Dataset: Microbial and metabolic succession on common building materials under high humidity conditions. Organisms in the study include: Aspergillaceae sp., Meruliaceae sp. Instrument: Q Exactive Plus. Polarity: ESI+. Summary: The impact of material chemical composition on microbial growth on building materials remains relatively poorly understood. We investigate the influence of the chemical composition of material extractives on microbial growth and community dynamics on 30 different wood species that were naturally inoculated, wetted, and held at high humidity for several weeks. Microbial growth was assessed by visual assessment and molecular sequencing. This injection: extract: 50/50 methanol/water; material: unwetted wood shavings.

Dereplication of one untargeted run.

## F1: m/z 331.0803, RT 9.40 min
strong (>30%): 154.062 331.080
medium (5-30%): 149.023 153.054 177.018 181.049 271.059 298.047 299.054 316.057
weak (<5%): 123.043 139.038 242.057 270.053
Ion formula C17H15O7+; adduct and structure open. (p = 1.00)

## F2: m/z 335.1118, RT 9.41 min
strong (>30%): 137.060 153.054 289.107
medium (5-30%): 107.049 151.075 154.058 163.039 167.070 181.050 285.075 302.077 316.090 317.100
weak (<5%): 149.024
Likely formula C17H18O7 ([M+H]+, ion C17H19O7+). (p = 0.96)

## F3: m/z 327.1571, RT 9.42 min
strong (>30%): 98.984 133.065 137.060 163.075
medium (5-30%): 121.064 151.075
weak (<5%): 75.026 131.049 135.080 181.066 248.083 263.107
Ion formula C20H23O4+; adduct and structure open. (p = 1.00).
Chance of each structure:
- 30% Secoisolariciresinol, COc1cc(CC(CO)C(CO)Cc2ccc(O)c(OC)c2)ccc1O as [M+H-2H2O]+
- 5% CC=Cc1cc(OC)c2c(c1)C(C)C(c1ccc(O)c(OC)c1)O2 as [M+H]+
- 65% not listed

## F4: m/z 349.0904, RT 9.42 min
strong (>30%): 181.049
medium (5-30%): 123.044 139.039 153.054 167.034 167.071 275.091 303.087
Likely formula C17H16O8 ([M+H]+, ion C17H17O8+). (p = 0.94).
Chance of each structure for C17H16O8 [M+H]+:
- 10% 2-(4-hydroxy-3,5-dimethoxyphenyl)chromene-2,3,5,7-tetrol, COc1cc(C2(O)Oc3cc(O)cc(O)c3C=C2O)cc(OC)c1O
- 3% COc1cc(OC)c2c(c1)OC(c1cc(O)c(O)c(O)c1)C(O)C2=O
- 87% not listed

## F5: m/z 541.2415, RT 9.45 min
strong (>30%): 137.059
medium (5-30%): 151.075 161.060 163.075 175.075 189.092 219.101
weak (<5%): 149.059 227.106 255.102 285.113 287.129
Ion formula C30H37O9+; adduct and structure open. (p = 0.97)

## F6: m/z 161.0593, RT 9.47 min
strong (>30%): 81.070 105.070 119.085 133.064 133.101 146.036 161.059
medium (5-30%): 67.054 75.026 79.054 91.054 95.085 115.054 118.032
Ion formula C10H9O2+; adduct and structure open. (p = 1.00).
Chance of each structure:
- 17% 2-Methoxycinnamic acid, COc1ccccc1C=CC(=O)O as [M+H-H2O]+
- 3% 6-Methylcoumarin, Cc1ccc2oc(=O)ccc2c1 as [M+H]+
- 80% not listed

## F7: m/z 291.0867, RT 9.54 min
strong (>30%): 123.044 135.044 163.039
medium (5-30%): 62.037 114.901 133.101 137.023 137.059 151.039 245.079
Likely formula C15H14O6 ([M+H]+, ion C15H15O6+). (p = 0.98).
Chance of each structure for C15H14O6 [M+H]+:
- 21% 3,4,2',4',alpha-Pentahydroxydihydrochalcone, O=C(c1ccc(O)cc1O)C(O)Cc1ccc(O)c(O)c1
- 79% not listed

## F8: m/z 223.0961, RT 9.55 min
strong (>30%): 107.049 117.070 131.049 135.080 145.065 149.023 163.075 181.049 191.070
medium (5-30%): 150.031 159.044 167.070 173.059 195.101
Ion formula C12H15O4+; adduct and structure open. (p = 1.00)

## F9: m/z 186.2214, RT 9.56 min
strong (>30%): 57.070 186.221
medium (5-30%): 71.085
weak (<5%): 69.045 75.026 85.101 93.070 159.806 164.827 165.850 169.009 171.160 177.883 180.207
Ion formula C12H28N+; adduct and structure open. Class: Organonitrogen compounds. (p = 1.00)

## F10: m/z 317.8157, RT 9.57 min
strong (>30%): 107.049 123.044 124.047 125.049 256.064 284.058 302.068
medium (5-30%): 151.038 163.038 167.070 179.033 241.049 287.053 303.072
No confident match or formula.

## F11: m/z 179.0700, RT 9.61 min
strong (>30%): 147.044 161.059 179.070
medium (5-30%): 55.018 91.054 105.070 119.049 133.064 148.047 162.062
[M+H]+, C10H10O3, COc1cc(C=CC=O)ccc1O, Coniferyl aldehyde [level 2]

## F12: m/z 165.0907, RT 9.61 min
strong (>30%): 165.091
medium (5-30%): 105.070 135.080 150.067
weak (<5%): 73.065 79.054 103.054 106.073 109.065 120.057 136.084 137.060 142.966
Ion formula C10H13O2+; adduct and structure open. (p = 1.00)

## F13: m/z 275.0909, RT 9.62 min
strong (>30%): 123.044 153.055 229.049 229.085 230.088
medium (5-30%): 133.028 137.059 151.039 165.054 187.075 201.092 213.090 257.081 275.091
Ion formula C15H15O5+; adduct and structure open. (p = 1.00)

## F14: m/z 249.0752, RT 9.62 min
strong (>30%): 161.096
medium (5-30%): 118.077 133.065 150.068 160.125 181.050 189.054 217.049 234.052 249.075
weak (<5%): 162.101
Likely formula C13H12O5 ([M+H]+, ion C13H13O5+). (p = 0.73)

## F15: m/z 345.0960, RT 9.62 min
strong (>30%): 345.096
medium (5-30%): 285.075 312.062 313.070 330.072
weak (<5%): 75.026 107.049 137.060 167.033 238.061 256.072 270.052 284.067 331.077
Likely formula C18H16O7 ([M+H]+, ion C18H17O7+). (p = 0.92).
Chance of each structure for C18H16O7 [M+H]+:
- 50% Cirsilineol, COc1cc(-c2cc(=O)c3c(O)c(OC)c(OC)cc3o2)ccc1O
- 31% Eupatorin, COc1ccc(-c2cc(=O)c3c(O)c(OC)c(OC)cc3o2)cc1O
- 19% not listed

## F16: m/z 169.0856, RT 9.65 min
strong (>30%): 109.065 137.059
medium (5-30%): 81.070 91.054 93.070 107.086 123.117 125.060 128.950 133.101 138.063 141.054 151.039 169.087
Ion formula C9H13O3+; adduct and structure open. (p = 1.00)

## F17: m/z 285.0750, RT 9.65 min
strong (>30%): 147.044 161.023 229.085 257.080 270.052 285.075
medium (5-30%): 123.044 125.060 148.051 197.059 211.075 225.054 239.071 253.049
Ion formula C16H13O5+; adduct and structure open. (p = 1.00)

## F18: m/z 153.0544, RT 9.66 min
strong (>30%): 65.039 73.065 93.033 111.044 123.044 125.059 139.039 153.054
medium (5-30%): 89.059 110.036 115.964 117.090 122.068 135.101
Ion formula C8H9O3+; adduct and structure open. (p = 1.00)

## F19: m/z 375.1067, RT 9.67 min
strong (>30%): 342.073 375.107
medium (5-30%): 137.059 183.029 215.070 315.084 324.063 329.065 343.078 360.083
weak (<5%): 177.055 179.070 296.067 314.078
Likely formula C19H18O8 ([M+H]+, ion C19H19O8+). (p = 0.99)

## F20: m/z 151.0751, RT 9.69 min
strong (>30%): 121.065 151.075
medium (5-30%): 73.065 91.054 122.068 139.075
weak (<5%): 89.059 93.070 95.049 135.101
Ion formula C9H11O2+; adduct and structure open. (p = 1.00)

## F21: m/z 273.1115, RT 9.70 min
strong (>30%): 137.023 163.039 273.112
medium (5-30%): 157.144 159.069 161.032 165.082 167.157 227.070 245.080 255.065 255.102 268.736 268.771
Ion formula C16H17O4+; adduct and structure open. (p = 0.92)

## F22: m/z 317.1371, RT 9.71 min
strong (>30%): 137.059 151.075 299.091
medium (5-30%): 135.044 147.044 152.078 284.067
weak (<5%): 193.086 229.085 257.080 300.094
Likely formula C18H20O5 ([M+H]+, ion C18H21O5+). (p = 0.98)

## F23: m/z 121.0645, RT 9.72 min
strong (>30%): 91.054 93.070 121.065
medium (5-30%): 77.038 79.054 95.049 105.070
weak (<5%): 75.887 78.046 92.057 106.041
Ion formula C8H9O+; adduct and structure open. (p = 1.00)

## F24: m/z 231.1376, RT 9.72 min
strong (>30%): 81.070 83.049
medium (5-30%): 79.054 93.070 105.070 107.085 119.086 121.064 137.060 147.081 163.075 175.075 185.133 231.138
Ion formula C15H19O2+; adduct and structure open. Class: Prenol lipids. (p = 1.00)

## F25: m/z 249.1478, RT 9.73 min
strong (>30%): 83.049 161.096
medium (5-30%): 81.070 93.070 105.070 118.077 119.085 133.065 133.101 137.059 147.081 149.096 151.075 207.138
Ion formula C15H21O3+; adduct and structure open. (p = 0.99)

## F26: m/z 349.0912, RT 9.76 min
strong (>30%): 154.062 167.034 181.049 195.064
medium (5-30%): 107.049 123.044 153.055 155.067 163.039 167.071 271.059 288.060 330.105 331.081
Likely formula C17H16O8 ([M+H]+, ion C17H17O8+). (p = 0.99)

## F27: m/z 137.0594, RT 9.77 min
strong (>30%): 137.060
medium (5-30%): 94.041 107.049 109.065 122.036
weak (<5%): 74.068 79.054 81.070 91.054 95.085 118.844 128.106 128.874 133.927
Ion formula C8H9O2+; adduct and structure open. (p = 0.98)

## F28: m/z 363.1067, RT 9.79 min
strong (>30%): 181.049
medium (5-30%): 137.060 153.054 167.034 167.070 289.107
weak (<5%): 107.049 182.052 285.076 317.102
Likely formula C18H18O8 ([M+H]+, ion C18H19O8+). (p = 0.98)

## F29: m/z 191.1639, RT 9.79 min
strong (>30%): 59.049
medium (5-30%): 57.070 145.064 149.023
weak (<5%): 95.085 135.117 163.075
Likely formula C10H22O3 ([M+H]+, ion C10H23O3+). Class: Organooxygen compounds. (p = 0.93).
Chance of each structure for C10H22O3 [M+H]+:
- 17% 1-(1-butoxypropan-2-yloxy)propan-2-ol, CCCCOCC(C)OCC(C)O
- 3% 3-(3-butoxypropoxy)propan-1-ol, CCCCOCCCOCCCO (in silico)
- 80% not listed

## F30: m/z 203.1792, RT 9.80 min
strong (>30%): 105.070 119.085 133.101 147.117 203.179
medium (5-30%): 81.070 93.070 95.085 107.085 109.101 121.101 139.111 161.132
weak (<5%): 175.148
Ion formula C15H23+; adduct and structure open. (p = 1.00)
